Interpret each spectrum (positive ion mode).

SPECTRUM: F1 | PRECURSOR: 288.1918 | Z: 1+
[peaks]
72.081:999 C4H10N+, 86.097:110 C5H12N+, 171.149:576 C9H19N2O+, 185.165:107 C10H21N2O+, 189.124:156 C8H17N2O3+ (C5H9NO lost), 199.144:427 C10H19N2O2+ (C3H7NO2 lost)
213.160:67 C11H21N2O2+ (C2H5NO2 lost)
Call: Ion C13H26N3O4+, likely [M+H]+ of C13H25N3O4; structure open. (p = 1.00). Retention time: 320 s. CE 30.
Possible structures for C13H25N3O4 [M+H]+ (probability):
- Val-Val-Ala, CC(NC(=O)C(NC(=O)C(N)C(C)C)C(C)C)C(=O)O (0.27)
- Val-Ala-Val, CC(NC(=O)C(N)C(C)C)C(=O)NC(C(=O)O)C(C)C (0.07)
- other (0.66)

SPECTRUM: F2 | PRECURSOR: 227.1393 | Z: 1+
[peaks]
70.065:87 C4H8N+, 84.045:138 C4H6NO+, 114.066:28, 116.071:233 C5H10NO2+, 137.108:85 C8H13N2+ (C3H6O3 lost), 181.097:28 C9H13N2O2+ (C2H6O lost)
181.134:24 C10H17N2O+ (CH2O2 lost), 185.093:65 C8H13N2O3+ (C3H6 lost), 209.091:34, 227.139:999 C11H19N2O3+ precursor
Call: Ion C11H19N2O3+, likely [M+H]+ of C11H18N2O3; structure open. Class: Carboxylic acids and derivatives. (p = 0.79). Retention time: 322 s. CE 30.

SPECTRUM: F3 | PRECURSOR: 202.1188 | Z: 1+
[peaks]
70.065:739 C4H8N+, 71.049:192, 71.060:390 C3H7N2+, 88.076:131, 88.087:55 C3H10N3+, 140.118:56 C7H14N3+ (CH2O3 lost)
158.129:123 C7H16N3O+ (CO2 lost), 202.119:999 C8H16N3O3+ precursor
Call: Tentative: 2-Oxo-5-(3,3-dimethylguanidine-1-yl)pentanoic acid (C8H15N3O3, [M+H]+), CN(C)C(=N)NCCCC(=O)C(=O)O, or a close isomer. Retention time: 321 s. CE 30.

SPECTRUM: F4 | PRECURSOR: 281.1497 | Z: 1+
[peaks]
55.055:60 C4H7+, 72.081:999 C4H10N+ valine immonium, 136.076:63 C8H10NO+ tyrosine immonium, 165.055:59 C9H9O3+ from *C(Cc1ccc(O)cc1)C(=O)O, 182.081:192 C9H12NO3+ from *NC(Cc1ccc(O)cc1)C(=O)O, 281.149:92 C14H21N2O4+ precursor
Call: Neutral formula C14H20N2O4 ([M+H]+); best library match Val-Tyr, SMILES CC(C)C(N)C(=O)NC(Cc1ccc(O)cc1)C(=O)O. Retention time: 321 s. CE 30.

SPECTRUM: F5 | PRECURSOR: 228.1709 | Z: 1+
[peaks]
72.081:66 C4H10N+, 84.081:121 C5H10N+, 95.086:44 C7H11+, 99.092:40 C5H11N2+, 112.076:40 C6H10NO+, 127.087:208 C6H11N2O+
175.148:49, 183.150:194 C10H19N2O+ (CH3NO lost), 211.144:930 C11H19N2O2+ (NH3 lost), 228.171:999 C11H22N3O2+ precursor
Call: Ion C11H22N3O2+, likely [M+H]+ of C11H21N3O2; structure open. (p = 0.90). Retention time: 322 s. CE 30.
Possible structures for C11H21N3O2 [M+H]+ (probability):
- 3-(4-aminobutyl)-6-propan-2-ylpiperazine-2,5-dione, CC(C)C1NC(=O)C(CCCCN)NC1=O (in silico) (0.18)
- other (0.82)

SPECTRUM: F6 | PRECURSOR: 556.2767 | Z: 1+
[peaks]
86.097:999 C5H12N+, 136.076:951 C8H10NO+, 200.071:258 C12H10NO2+, 246.077:218 C13H12NO4+, 249.160:432 C14H21N2O2+, 263.103:389 C13H15N2O4+
277.155:318 C15H21N2O3+, 280.129:831 C13H18N3O4+, 391.198:227 C19H27N4O5+, 392.182:253 C19H26N3O6+
Call: Ion C28H38N5O7+, likely [M+H]+ of C28H37N5O7; structure open. (p = 0.96). Retention time: 320 s. CE 30.
Possible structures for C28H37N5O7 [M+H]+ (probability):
- CCC(C)C(N)C(=O)NC(Cc1ccc(O)cc1)C(=O)NC(CC(N)=O)C(=O)NC(Cc1ccccc1)C(=O)O (in silico) (0.12)
- other (0.88)

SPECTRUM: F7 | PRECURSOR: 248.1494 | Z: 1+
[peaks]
60.081:105 C3H10N+, 70.065:42, 85.029:755 C4H5O2+, 87.044:40, 103.039:118 C4H7O3+, 145.049:31
189.076:119 C8H13O5+ (C3H9N lost), 248.149:999 C11H22NO5+ precursor
Call: Lipid CAR 4:0;O (C11H21NO5, [M+H]+), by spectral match. Retention time: 323 s. CE 30.

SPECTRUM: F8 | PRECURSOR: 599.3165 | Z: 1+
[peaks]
70.065:52 C4H8N+, 169.058:59 C5H10N2NaO3+, 284.124:32 C12H18N3O5+, 307.174:109 C13H24N4NaO3+, 335.169:47 C14H24N4NaO4+, 336.152:48 C11H22N5O7+
353.180:382 C14H26N4NaO5+, 406.243:141 C18H33N5NaO4+, 452.248:121 C19H35N5NaO6+, 599.317:999 C28H44N6NaO7+ precursor
Call: Ion C28H44N6NaO7+, likely [M+Na]+ of C28H44N6O7; structure open. This ion alone may not settle the call. (p = 0.92). Retention time: 322 s. CE 30.

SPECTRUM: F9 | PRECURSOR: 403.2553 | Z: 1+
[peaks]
72.081:253 C4H10N+, 86.097:999 C5H12N+, 145.097:293 C6H13N2O2+, 173.092:368 C7H13N2O3+, 173.129:110 C8H17N2O2+, 201.123:87 C9H17N2O3+
203.139:92 C9H19N2O3+, 231.171:427 C11H23N2O3+, 254.150:129 C12H20N3O3+, 286.176:205 C13H24N3O4+
Call: Ion C18H35N4O6+, likely [M+H]+ of C18H34N4O6; structure open. (p = 0.99). Retention time: 321 s. CE 30.

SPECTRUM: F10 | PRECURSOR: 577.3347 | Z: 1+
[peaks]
84.045:270 C4H6NO+, 86.097:450 C5H12N+, 101.071:796 C4H9N2O+, 157.134:141 C8H17N2O+, 166.086:183 C9H12NO2+, 185.129:191 C9H17N2O2+
200.103:143 C8H14N3O3+, 313.187:999 C14H25N4O4+, 384.260:171 C18H34N5O4+, 412.256:363 C19H34N5O5+
Call: Ion C28H45N6O7+, likely [M+H]+ of C28H44N6O7; structure open. (p = 0.98). Retention time: 322 s. CE 30.
Possible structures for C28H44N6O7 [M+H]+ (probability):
- CCC(C)C(N)C(=O)NC(C)C(=O)NC(CCC(N)=O)C(=O)NC(C(=O)NC(Cc1ccccc1)C(=O)O)C(C)C (in silico) (0.20)
- other (0.80)

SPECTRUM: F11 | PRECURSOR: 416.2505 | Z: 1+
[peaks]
72.081:999 C4H10N+, 86.097:395 C5H12N+, 110.071:692 C5H8N3+, 147.077:146 C5H11N2O3+, 171.113:328 C8H15N2O2+, 257.139:197 C13H21O5+
270.181:400 C13H24N3O3+, 285.133:326 C12H19N3O5+•, 313.224:134 C15H29N4O3+, 341.218:209 C16H29N4O4+ (C2H5NO2 lost)
Call: Ion C18H34N5O6+, likely [M+H]+ of C18H33N5O6; structure open. Class: Polypeptides. (p = 0.97). Retention time: 320 s. CE 30.
Possible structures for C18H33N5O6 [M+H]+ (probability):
- CCC(C)C(N)C(=O)NCC(=O)NC(C(=O)NC(C)C(=O)NCC(=O)O)C(C)C (0.09)
- CC(C)CC(N)C(=O)NCC(=O)NC(C(=O)NC(C)C(=O)NCC(=O)O)C(C)C (in silico) (0.09)
- other (0.82)

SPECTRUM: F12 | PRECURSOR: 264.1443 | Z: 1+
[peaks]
74.060:218 C3H8NO+, 86.097:123 C5H12N+, 131.058:125, 182.118:144 C10H16NO2+ (CH6O4 lost), 200.128:728 C10H18NO3+ (CH2O2 + H2O lost), 212.010:66
218.139:197 C10H20NO4+ (CH2O2 lost), 228.124:513 C11H18NO4+ (2 H2O lost), 246.134:999 C11H20NO5+ (H2O lost), 264.147:201 C11H22NO6+ precursor
Call: Ion C11H22NO6+, likely [M+H]+ of C11H21NO6; structure open. Class: Carboxylic acids and derivatives. (p = 0.97). Retention time: 323 s. CE 30.
Possible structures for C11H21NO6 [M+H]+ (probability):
- CC(C)CC(NCC(=O)C(O)C(O)CO)C(=O)O (0.19)
- CC(C)CC(NCC1(O)OCC(O)C1O)C(=O)O (in silico) (0.11)
- CCC(C)C(NCC(=O)C(O)C(O)CO)C(=O)O (0.04)
- other (0.66)

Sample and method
MS platform: Thermo Q Exactive HF hybrid Orbitrap
Run type: pooled QC
Sample: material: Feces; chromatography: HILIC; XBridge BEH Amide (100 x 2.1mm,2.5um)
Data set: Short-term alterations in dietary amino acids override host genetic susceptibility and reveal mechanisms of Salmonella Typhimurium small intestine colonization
